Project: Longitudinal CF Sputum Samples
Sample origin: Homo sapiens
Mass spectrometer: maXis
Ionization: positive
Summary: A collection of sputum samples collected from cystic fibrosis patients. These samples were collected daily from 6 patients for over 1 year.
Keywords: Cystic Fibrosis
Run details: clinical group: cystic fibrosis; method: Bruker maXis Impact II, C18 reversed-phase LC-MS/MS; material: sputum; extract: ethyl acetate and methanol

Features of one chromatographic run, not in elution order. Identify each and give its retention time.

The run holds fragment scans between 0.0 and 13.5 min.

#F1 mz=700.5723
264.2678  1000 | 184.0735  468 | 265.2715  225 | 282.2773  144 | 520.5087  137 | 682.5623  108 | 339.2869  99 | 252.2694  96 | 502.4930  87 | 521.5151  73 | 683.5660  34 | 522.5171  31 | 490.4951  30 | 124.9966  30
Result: Lipid: HexCer 18:1;O2/16:0 (C40H77NO8, [M+H]+). Eluted at 11.1 min.
Fragment ions: m/z 264.2678 C18H34N+ | m/z 282.2773 C18H36NO+ | m/z 339.2869 C21H39O3+ | m/z 502.4930 C34H64NO+ (loss of C6H14O7)

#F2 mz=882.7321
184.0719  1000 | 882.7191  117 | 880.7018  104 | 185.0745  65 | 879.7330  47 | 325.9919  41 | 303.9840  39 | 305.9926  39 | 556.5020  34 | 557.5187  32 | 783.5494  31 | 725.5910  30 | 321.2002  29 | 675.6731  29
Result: ether phosphatidylcholine; PC O-44:3; C52H100NO7P; [M+H]+. Eluted at 10.3 min.

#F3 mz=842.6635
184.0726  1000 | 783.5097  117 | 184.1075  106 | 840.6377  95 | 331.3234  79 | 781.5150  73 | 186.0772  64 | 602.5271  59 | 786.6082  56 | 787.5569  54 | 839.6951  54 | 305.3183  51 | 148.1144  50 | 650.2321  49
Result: PC 40:2, C48H92NO8P, [M+H]+; phosphatidylcholine by its class-specific fragments. Eluted at 10.4 min.
Fragment ions: m/z 184.1075 C6H19NO3P+ | m/z 305.3183 C22H41+

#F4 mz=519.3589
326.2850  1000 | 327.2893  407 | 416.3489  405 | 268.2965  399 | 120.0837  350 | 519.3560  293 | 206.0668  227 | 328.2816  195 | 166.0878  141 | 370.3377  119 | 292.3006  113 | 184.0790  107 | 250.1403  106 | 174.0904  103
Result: Likely formula C30H50N2O3S ([M+H]+, ion C30H51N2O3S+). Estimated probability 0.92. Eluted at 10.1 min.
Possible structures for C30H50N2O3S [M+H]+ (probability): CCCCCCCCC=CCCCCCCCCNC(CS)C(=O)NC(Cc1ccccc1)C(=O)O (in silico): 0.21 | other: 0.79
Fragment ions: m/z 120.0837 C5H14NS+ | m/z 166.0878 C6H16NO2S+ | m/z 174.0904 C11H12NO+ | m/z 206.0668 C10H10N2O3+• | m/z 268.2965 C18H38N+ | m/z 326.2850 C20H40NS+ (loss of C10H11NO3) | m/z 328.2816 C19H38NO3+ (loss of C11H13NS) | m/z 416.3489 C27H46NO2+ (loss of C3H5NOS) | m/z 519.3560 C30H51N2O3S+ precursor

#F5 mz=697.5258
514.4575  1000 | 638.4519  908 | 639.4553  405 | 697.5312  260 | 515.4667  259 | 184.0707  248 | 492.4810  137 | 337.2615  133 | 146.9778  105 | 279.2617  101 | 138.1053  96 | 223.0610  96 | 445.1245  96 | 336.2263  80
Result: [M+Na]+ of SM 32:1;O2, C37H75N2O6P. Estimated probability 0.92. Eluted at 10.1 min.

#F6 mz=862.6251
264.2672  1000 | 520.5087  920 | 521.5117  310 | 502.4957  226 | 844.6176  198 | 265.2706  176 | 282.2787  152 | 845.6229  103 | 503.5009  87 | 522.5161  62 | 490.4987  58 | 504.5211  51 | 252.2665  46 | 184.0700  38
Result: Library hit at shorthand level: Hex2Cer 18:1;O2/16:0 | C46H87NO13 | [M+H]+. Eluted at 10.8 min.
Fragment ions: m/z 252.2665 C17H34N+ | m/z 264.2672 C18H34N+ | m/z 282.2787 C18H36NO+ | m/z 502.4957 C34H64NO+

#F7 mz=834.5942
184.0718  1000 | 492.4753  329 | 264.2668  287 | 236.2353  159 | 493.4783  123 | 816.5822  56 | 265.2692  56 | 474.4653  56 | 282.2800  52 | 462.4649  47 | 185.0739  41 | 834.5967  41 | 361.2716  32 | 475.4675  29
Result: Lipid: PC 40:6 (C48H84NO8P, [M+H]+). Eluted at 9.7 min.
Fragment ions: m/z 236.2353 C16H30N+ | m/z 264.2668 C18H34N+ | m/z 462.4649 C31H60NO+ | m/z 474.4653 C32H60NO+ | m/z 492.4753 C32H62NO2+ | m/z 816.5822 C48H83NO7P+ (loss of H2O) | m/z 834.5967 C48H85NO8P+ precursor

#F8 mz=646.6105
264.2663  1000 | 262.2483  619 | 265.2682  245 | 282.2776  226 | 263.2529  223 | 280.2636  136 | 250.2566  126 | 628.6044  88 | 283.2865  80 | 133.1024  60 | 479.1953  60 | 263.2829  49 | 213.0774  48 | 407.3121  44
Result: Head-group and chain ions give ceramide: Cer 18:1;O2/24:2, C42H79NO3, [M+H]+. Double-bond positions are not determined. Eluted at 11.1 min.
Fragment ions: m/z 264.2663 C18H34N+ | m/z 282.2776 C18H36NO+

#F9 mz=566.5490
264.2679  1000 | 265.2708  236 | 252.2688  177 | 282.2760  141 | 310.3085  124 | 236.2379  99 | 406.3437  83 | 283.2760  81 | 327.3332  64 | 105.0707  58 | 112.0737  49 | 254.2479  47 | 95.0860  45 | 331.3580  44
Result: Level 3: Cer 18:1;O2/18:0 | C36H71NO3 | [M+H]+. Eluted at 11.0 min.
Fragment ions: m/z 264.2679 C18H34N+ | m/z 282.2760 C18H36NO+ | m/z 310.3085 C20H40NO+

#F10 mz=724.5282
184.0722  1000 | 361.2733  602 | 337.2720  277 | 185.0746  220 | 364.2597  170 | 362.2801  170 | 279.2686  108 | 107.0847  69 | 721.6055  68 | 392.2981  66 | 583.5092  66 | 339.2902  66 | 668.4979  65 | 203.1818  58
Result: The ion is C41H75NO7P+. Likely class: Glycerophospholipids. Estimated probability 1.00. Eluted at 10.3 min.
Fragment ions: m/z 107.0847 C8H11+ | m/z 337.2720 C21H37O3+ | m/z 668.4979 C38H71NO6P+ (loss of C3H4O)

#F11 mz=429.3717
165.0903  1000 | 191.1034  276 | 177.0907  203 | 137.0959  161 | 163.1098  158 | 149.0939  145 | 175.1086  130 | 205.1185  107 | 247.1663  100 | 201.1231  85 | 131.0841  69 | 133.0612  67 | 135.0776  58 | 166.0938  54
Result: The ion is C29H49O2+. Estimated probability 0.98. Eluted at 11.0 min.
Fragment ions: m/z 131.0841 C10H11+ | m/z 137.0959 C9H13O+ | m/z 163.1098 C11H15O+ | m/z 165.0903 C10H13O2+ | m/z 177.0907 C11H13O2+ | m/z 247.1663 C16H23O2+ (loss of C13H26)
